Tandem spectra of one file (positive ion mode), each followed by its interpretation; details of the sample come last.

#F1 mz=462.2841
261.184 <27>(C17H25O2+)  243.174 <16>(C17H23O+)  215.179 <10>(C16H23+)  214.107 <40>(C10H16NO4+)  189.127 <22>(C13H17O+)  170.117 <9>(C9H16NO2+)  161.132 <100>(C12H17+)  119.085 <19>(C9H11+)  105.070 <31>(C8H9+)  91.054 <16>(C7H7+)
Best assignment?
Ion C26H40NO6+, likely [M+H]+ of C26H39NO6; structure open. Retention 7.3 min.

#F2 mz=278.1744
278.174 <100>(C16H24NO3+ precursor)  208.096 <5>(C11H14NO3+ (loss of C5H10))  182.081 <4>(C9H12NO3+ (loss of C7H12))  163.148 <7>(C12H19+)  154.050 <7>(C7H8NO3+)  140.034 <17>(C6H6NO3+)  109.101 <4>(C8H13+)  95.085 <5>(C7H11+)  81.070 <5>(C6H9+)  67.054 <4>(C5H7+)
What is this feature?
Ion C16H24NO3+, likely [M+H]+ of C16H23NO3; structure open. Retention 7.3 min.
Structure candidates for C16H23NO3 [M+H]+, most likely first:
- 0.18 Cordypyridone B, C=CC1(C)CC(C)CC(C)C1c1c(O)ccn(O)c1=O
- 0.08 CC1CC(C)C2c3c(ccn(O)c3=O)OC(C)C2(C)C1
- 0.04 Asperpyridone A, COn1ccc2c(c1=O)C1C(C)CC(C)CC1C(C)O2
- 0.04 Hypocrellutin A, CC1CC(C)C2c3c(ccn(O)c3=O)OC(C)(C1)C2C
- 0.03 Methyl pyridoxatin, C=CC1CC(C)CC(C)C1c1c(O)ccn(OC)c1=O
- 0.63 something else

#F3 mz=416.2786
416.281 <20>(C25H38NO4+ precursor)  398.269 <30>(C25H36NO3+ (loss of H2O))  245.189 <100>(C17H25O+)  217.195 <20>(C16H25+)  200.091 <33>(C9H14NO4+)  172.096 <40>(C8H14NO3+)  156.102 <22>(C8H14NO2+)  119.085 <23>(C9H11+)  95.085 <17>(C7H11+)  58.065 <36>(C3H8N+)
What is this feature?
Ion C25H38NO4+, likely [M+H]+ of C25H37NO4; structure open. Retention 7.3 min.
Structure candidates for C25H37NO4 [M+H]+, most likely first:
- 0.16 CC1CC(C)C2C(C=CC(C3(C)OC3C)C2C(=O)C2=C(O)C(C(C)C)N(C)C2=O)C1
- 0.84 something else

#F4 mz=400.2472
400.247 <37>(C24H34NO4+ precursor)  382.237 <20>(C24H32NO3+ (loss of H2O))  201.163 <100>(C15H21+)  196.096 <40>(C10H14NO3+)  178.086 <17>(C10H12NO2+)  159.116 <14>(C12H15+)  145.101 <30>(C11H13+)  107.085 <17>(C8H11+)  105.070 <21>(C8H9+)  84.044 <15>(C4H6NO+)
What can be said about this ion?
[M+H]+ of C24H33NO4. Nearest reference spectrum Altersetin, CC=CC=CC1C=CC2CC(C)CCC2C1(C)C(O)=C1C(=O)C(C(C)O)N=C1O; the fit is partial, so an isomer is as likely. The spectrum does not separate it from CC=CC=CC1C=CC2CC(C)CCC2C1(C)C(=O)c1c(O)[nH]c(C(C)O)c1O. Retention 7.4 min.

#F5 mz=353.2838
353.283 <100>(C25H37O+ precursor)  335.272 <44>(C25H35+ (loss of H2O))  325.288 <16>(C24H37+ (loss of CO))  297.257 <11>(C22H33+ (loss of C3H4O))  295.241 <24>(C22H31+ (loss of C3H6O))  149.132 <9>(C11H17+)  135.117 <8>(C10H15+)  109.101 <17>(C8H13+)  95.085 <14>(C7H11+)  81.070 <10>(C6H9+)
Annotation?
Best ion formula, uncertain: C25H37O+. This ion alone may not settle the call. Retention 7.4 min.

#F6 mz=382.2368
382.236 <100>(C24H32NO3+ precursor)  338.211 <17>(C22H28NO2+ (loss of C2H4O))  314.174 <22>(C19H24NO3+ (loss of C5H8))  302.174 <13>(C18H24NO3+ (loss of C6H8))  296.164 <11>(C19H22NO2+ (loss of C5H10O))  270.148 <11>(C17H20NO2+)  239.179 <17>(C18H23+)  199.148 <10>(C15H19+)  98.023 <10>(C4H4NO2+)  81.070 <12>(C6H9+)
Which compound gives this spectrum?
Ion formula C24H32NO3+; adduct and structure open. Retention 7.4 min.

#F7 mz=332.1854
332.185 <100>(C19H26NO4+ precursor)  314.175 <18>(C19H24NO3+ (loss of H2O))  304.190 <51>(C18H26NO3+ (loss of CO))  188.055 <84>  170.044 <32>(C7H8NO4+)  163.148 <94>(C12H19+)  152.034 <44>(C7H6NO3+)  147.116 <17>(C11H15+)  107.085 <16>(C8H11+)  102.055 <23>(C4H8NO2+)
Best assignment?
Ion formula C19H26NO4+; adduct and structure open. Retention 7.3 min.

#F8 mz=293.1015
275.091 <34>(C15H15O5+ (loss of H2O))  258.084 <8>  257.080 <100>(C15H13O4+ (loss of 2 H2O))  239.070 <7>(C15H11O3+ (loss of 3 H2O))  231.101 <5>(C14H15O3+ (loss of CH2O3))  229.085 <24>(C14H13O3+ (loss of CH2O2 + H2O))  213.091 <6>(C14H13O2+ (loss of CH4O4))  211.075 <4>(C14H11O2+ (loss of CH6O4))  201.091 <8>(C13H13O2+ (loss of C2H4O4))  151.111 <4>
Annotation?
Neutral formula C15H16O6 ([M+H]+); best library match Altenuene, SMILES COc1cc(O)c2c(c1)C1=CC(O)C(O)CC1(C)OC2=O. Regioisomers cannot be ruled out by MS2. Retention 7.2 min.

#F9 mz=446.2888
446.291 <21>(C26H40NO5+ precursor)  428.279 <45>(C26H38NO4+ (loss of H2O))  410.268 <18>(C26H36NO3+ (loss of 2 H2O))  243.174 <18>(C17H23O+)  214.107 <97>(C10H16NO4+)  198.084 <16>  197.081 <100>(C10H13O4+)  170.117 <18>(C9H16NO2+)  161.132 <19>(C12H17+)  81.070 <17>(C6H9+)
Which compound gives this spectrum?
Ion formula C26H40NO5+; adduct and structure open. Retention 7.1 min.

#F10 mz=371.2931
371.293 <100>(C25H39O2+ precursor)  297.257 <52>(C22H33+ (loss of C3H6O2))  163.148 <38>(C12H19+)  149.132 <49>(C11H17+)  147.116 <37>(C11H15+)  121.101 <44>(C9H13+)  109.101 <47>(C8H13+)  107.085 <46>(C8H11+)  95.085 <62>(C7H11+)  81.070 <51>(C6H9+)
What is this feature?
Ion formula C25H39O2+; adduct and structure open. Retention 7.5 min.

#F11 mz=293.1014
293.102 <3>(C15H17O6+ precursor)  275.091 <33>(C15H15O5+ (loss of H2O))  258.084 <8>  257.080 <100>(C15H13O4+ (loss of 2 H2O))  239.070 <7>(C15H11O3+ (loss of 3 H2O))  231.101 <5>(C14H15O3+ (loss of CH2O3))  229.085 <25>(C14H13O3+ (loss of CH2O2 + H2O))  213.091 <6>(C14H13O2+ (loss of CH4O4))  211.075 <4>(C14H11O2+ (loss of CH6O4))  201.091 <8>(C13H13O2+ (loss of C2H4O4))
Identity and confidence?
[M+H]+, C15H16O6, COc1cc(O)c2c(c1)C1=CC(O)C(O)CC1(C)OC2=O, Altenuene [level 2]. Belongs to Organoheterocyclic compounds / Benzopyrans. Retention 7.3 min.

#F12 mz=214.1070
214.107 <70>(C10H16NO4+ precursor)  196.096 <6>(C10H14NO3+ (loss of H2O))  173.100 <5>  172.096 <100>(C8H14NO3+ (loss of C2H2O))  140.034 <4>(C6H6NO3+ (loss of C4H10O))  129.091 <3>  95.085 <3>  86.096 <6>(C5H12N+)  85.065 <7>(C5H9O+)  57.070 <11>(C4H9+)
What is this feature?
Ion formula C10H16NO4+; adduct and structure open. Retention 7.3 min.

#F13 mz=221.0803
221.080 <100>(C12H13O4+ precursor)  193.086 <10>(C11H13O3+ (loss of CO))  191.070 <5>(C11H11O3+ (loss of CH2O))  177.054 <4>(C10H9O3+ (loss of C2H4O))  175.075 <5>(C11H11O2+ (loss of CH2O2))  165.054 <5>(C9H9O3+ (loss of C3H4O))  137.023 <3>(C7H5O3+ (loss of C5H8O))  111.044 <53>(C6H7O2+)  83.049 <5>(C5H7O+)  69.033 <30>(C4H5O+)
Annotation?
Ion formula C12H13O4+; adduct and structure open. Retention 7.2 min.

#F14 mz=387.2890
387.289 <58>(C25H39O3+ precursor)  369.278 <100>(C25H37O2+ (loss of H2O))  161.132 <34>(C12H17+)  135.117 <47>(C10H15+)  133.101 <35>(C10H13+)  121.101 <45>(C9H13+)  109.101 <44>(C8H13+)  107.085 <45>(C8H11+)  95.085 <53>(C7H11+)  81.070 <43>(C6H9+)
Annotation?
Ion formula C25H39O3+; adduct and structure open. Retention 7.3 min.

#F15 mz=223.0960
223.096 <94>(C12H15O4+ precursor)  205.085 <22>(C12H13O3+ (loss of H2O))  200.972 <8>  191.070 <10>(C11H11O3+ (loss of CH4O))  181.085 <100>(C10H13O3+ (loss of C2H2O))  159.969 <10>  149.059 <9>(C9H9O2+ (loss of C3H6O2))  145.064 <15>(C10H9O+ (loss of C2H6O3))  113.963 <9>  111.044 <46>(C6H7O2+)
Annotation?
Ion C12H15O4+, likely [M+H]+ of C12H14O4; structure open. Retention 7.2 min.

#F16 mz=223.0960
223.096 <95>(C12H15O4+ precursor)  205.085 <23>(C12H13O3+ (loss of H2O))  200.972 <11>  191.070 <9>(C11H11O3+ (loss of CH4O))  183.101 <10>  181.085 <100>(C10H13O3+ (loss of C2H2O))  159.969 <10>  145.064 <15>(C10H9O+ (loss of C2H6O3))  113.963 <9>  111.044 <48>(C6H7O2+)
Annotation?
Ion C12H15O4+, likely [M+H]+ of C12H14O4; structure open. Retention 7.5 min.

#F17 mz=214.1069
214.107 <52>(C10H16NO4+ precursor)  196.096 <6>(C10H14NO3+ (loss of H2O))  173.100 <5>  172.096 <100>(C8H14NO3+ (loss of C2H2O))  154.086 <3>  140.034 <4>  86.096 <7>(C5H12N+)  85.065 <6>(C5H9O+)  81.070 <3>  57.070 <11>(C4H9+)
Annotation?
Ion formula C10H16NO4+; adduct and structure open. Retention 7.5 min.

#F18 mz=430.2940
430.294 <87>(C26H40NO4+ precursor)  412.284 <53>(C26H38NO3+ (loss of H2O))  394.273 <16>(C26H36NO2+ (loss of 2 H2O))  340.226 <11>(C22H30NO2+ (loss of C4H10O2))  214.107 <100>(C10H16NO4+)  196.133 <22>(C11H18NO2+)  182.117 <18>(C10H16NO2+)  170.117 <73>(C9H16NO2+)  161.132 <26>(C12H17+)  105.070 <11>(C8H9+)
Which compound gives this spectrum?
[M+H]+ of C26H39NO4; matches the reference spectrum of CCC(C)c1c(O)c(C(=O)C2C3C(C)CC(C)CC3C=CC2C2(C)OC2C)c(O)n1C. Retention 7.4 min.

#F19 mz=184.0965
184.096 <100>(C9H14NO3+ precursor)  167.070 <25>(C9H11O3+ (loss of NH3))  166.086 <11>(C9H12NO2+ (loss of H2O))  157.086 <6>(C8H13O3+ (loss of HCN))  142.086 <4>(C7H12NO2+ (loss of C2H2O))  142.050 <5>(C6H8NO3+ (loss of C3H6))  139.075 <42>(C8H11O2+ (loss of CH3NO))  125.059 <32>(C7H9O2+ (loss of C2H5NO))  123.044 <4>(C7H7O2+ (loss of C2H7NO))  97.065 <5>(C6H9O+ (loss of C3H5NO2))
Best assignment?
Ion C9H14NO3+, likely [M+H]+ of C9H13NO3; structure open. Retention 7.4 min.
Structure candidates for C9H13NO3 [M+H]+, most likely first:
- 0.15 3-Aipta, CC(=O)C1=C(O)C(C(C)C)NC1=O
- 0.85 something else

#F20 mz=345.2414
345.242 <46>(C22H33O3+ precursor)  327.231 <29>(C22H31O2+ (loss of H2O))  295.205 <41>(C21H27O+ (loss of CH6O2))  191.179 <38>(C14H23+)  189.163 <36>(C14H21+)  155.070 <63>(C8H11O3+)  135.117 <31>(C10H15+)  123.044 <89>(C7H7O2+)  109.101 <83>(C8H13+)  95.049 <100>(C6H7O+)
Identity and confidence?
Ion formula C22H33O3+; adduct and structure open. Class: Prenol lipids. Retention 7.4 min.

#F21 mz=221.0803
221.080 <100>(C12H13O4+ precursor)  193.086 <9>(C11H13O3+ (loss of CO))  191.070 <4>(C11H11O3+ (loss of CH2O))  177.054 <4>(C10H9O3+ (loss of C2H4O))  175.075 <5>(C11H11O2+ (loss of CH2O2))  165.054 <4>(C9H9O3+ (loss of C3H4O))  147.116 <17>  111.044 <49>(C6H7O2+)  83.049 <4>(C5H7O+)  69.033 <28>(C4H5O+)
Annotation?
Ion formula C12H13O4+; adduct and structure open. Retention 7.5 min.

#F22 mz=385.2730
367.262 <32>(C25H35O2+ (loss of H2O))  349.251 <33>(C25H33O+ (loss of 2 H2O))  285.184 <67>(C19H25O2+)  214.107 <53>  121.101 <32>(C9H13+)  119.085 <32>(C9H11+)  109.101 <100>(C8H13+)  107.085 <45>(C8H11+)  95.085 <48>(C7H11+)  81.070 <41>(C6H9+)
What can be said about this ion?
Ion formula C25H37O3+; adduct and structure open. Retention 7.3 min.

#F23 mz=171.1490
171.149 <100>(C9H19N2O+ precursor)  130.050 <9>  111.044 <10>  109.101 <30>(C8H13+ (loss of CH6N2O))  100.112 <13>(C6H14N+ (loss of C3H5NO))  89.071 <69>(C3H9N2O+ (loss of C6H10))  83.085 <13>(C6H11+ (loss of C3H8N2O))  72.044 <39>(C3H6NO+ (loss of C6H13N))  67.054 <12>(C5H7+)  55.054 <6>(C4H7+)
What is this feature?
Ion C9H19N2O+, likely [M+H]+ of C9H18N2O; structure open. Retention 7.4 min.

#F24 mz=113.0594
113.059 <100>(C6H9O2+ precursor)  96.081 <6>  96.008 <2>  95.049 <2>  79.054 <4>  70.065 <3>  70.029 <4>  69.070 <3>(C5H9+ (loss of CO2))  69.033 <66>(C4H5O+ (loss of C2H4O))  67.054 <2>
Best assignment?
Ion formula C6H9O2+; adduct and structure open. Retention 7.5 min.
Structure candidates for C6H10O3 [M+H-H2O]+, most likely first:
- 0.39 (Hydroxyethyl)methacrylate, C=C(C)C(=O)OCCO
- 0.61 something else

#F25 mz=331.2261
331.227 <96>(C21H31O3+ precursor)  313.215 <64>(C21H29O2+ (loss of H2O))  304.190 <58>  243.174 <80>(C17H23O+ (loss of C4H8O2))  191.179 <48>(C14H23+)  188.055 <73>  163.148 <99>(C12H19+)  141.054 <45>(C7H9O3+)  109.101 <100>(C8H13+)  107.085 <47>(C8H11+)
Which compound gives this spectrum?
Ion formula C21H31O3+; adduct and structure open. Retention 7.2 min.

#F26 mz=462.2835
462.279 <28>(C26H40NO6+ precursor)  271.169 <52>(C18H23O2+)  243.174 <31>(C17H23O+)  214.107 <62>(C10H16NO4+)  199.111 <34>(C14H15O+)  161.132 <52>(C12H17+)  146.117 <95>(C7H16NO2+)  143.070 <29>(C7H11O3+)  100.112 <100>(C6H14N+)  69.070 <90>(C5H9+)
Identity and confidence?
Ion formula C26H40NO6+; adduct and structure open. Retention 7.5 min.

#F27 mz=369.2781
369.278 <100>(C25H37O2+ precursor)  351.267 <20>(C25H35O+ (loss of H2O))  295.241 <13>(C22H31+ (loss of C3H6O2))  145.101 <15>(C11H13+)  135.117 <15>(C10H15+)  121.101 <13>(C9H13+)  109.101 <15>(C8H13+)  107.085 <15>(C8H11+)  95.085 <19>(C7H11+)  81.070 <15>(C6H9+)
Which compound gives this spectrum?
Ion formula C25H37O2+; adduct and structure open. Retention 7.3 min.

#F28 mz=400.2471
400.246 <40>(C24H34NO4+ precursor)  382.236 <22>(C24H32NO3+ (loss of H2O))  201.163 <100>(C15H21+)  196.096 <41>(C10H14NO3+)  178.086 <15>(C10H12NO2+)  159.116 <14>(C12H15+)  145.101 <29>(C11H13+)  107.085 <19>(C8H11+)  105.070 <22>(C8H9+)  84.044 <15>(C4H6NO+)
Annotation?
Tentative: Altersetin (C24H33NO4, [M+H]+), C1C(C)CCC2C1C=CC(C=CC=CC)C2(C)C(O)=C1C(=O)C(C(C)O)N=C1O, or a close isomer. Alternative with the same formula: CC=CC=CC1C=CC2CC(C)CCC2C1(C)C(=O)c1c(O)[nH]c(C(C)O)c1O. Retention 7.2 min.

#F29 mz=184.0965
184.096 <100>(C9H14NO3+ precursor)  167.070 <24>(C9H11O3+ (loss of NH3))  166.086 <11>(C9H12NO2+ (loss of H2O))  157.086 <6>(C8H13O3+ (loss of HCN))  142.086 <4>(C7H12NO2+ (loss of C2H2O))  142.050 <5>(C6H8NO3+ (loss of C3H6))  139.075 <39>(C8H11O2+ (loss of CH3NO))  125.060 <30>(C7H9O2+ (loss of C2H5NO))  123.044 <4>(C7H7O2+ (loss of C2H7NO))  97.065 <4>(C6H9O+ (loss of C3H5NO2))
Which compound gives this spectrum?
Ion C9H14NO3+, likely [M+H]+ of C9H13NO3; structure open. Retention 7.2 min.
Structure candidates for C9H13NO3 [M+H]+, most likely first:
- 0.15 3-Aipta, CC(=O)C1=C(O)C(C(C)C)NC1=O
- 0.85 something else

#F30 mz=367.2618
367.262 <100>(C25H35O2+ precursor)  349.252 <62>(C25H33O+ (loss of H2O))  293.189 <29>(C21H25O+ (loss of C4H10O))  197.132 <20>(C15H17+)  159.116 <22>(C12H15+)  145.101 <22>(C11H13+)  109.101 <89>(C8H13+)  107.085 <25>(C8H11+)  95.085 <24>(C7H11+)  67.054 <21>(C5H7+)
Which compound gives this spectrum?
Ion formula C25H35O2+; adduct and structure open. Class: Prenol lipids. Retention 7.2 min.

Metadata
Organism: Alternaria
Mass spectrometer: Q Exactive
Sample: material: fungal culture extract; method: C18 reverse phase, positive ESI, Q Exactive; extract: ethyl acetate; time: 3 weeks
Data set: Chemical and Genetic Fungal Diversity
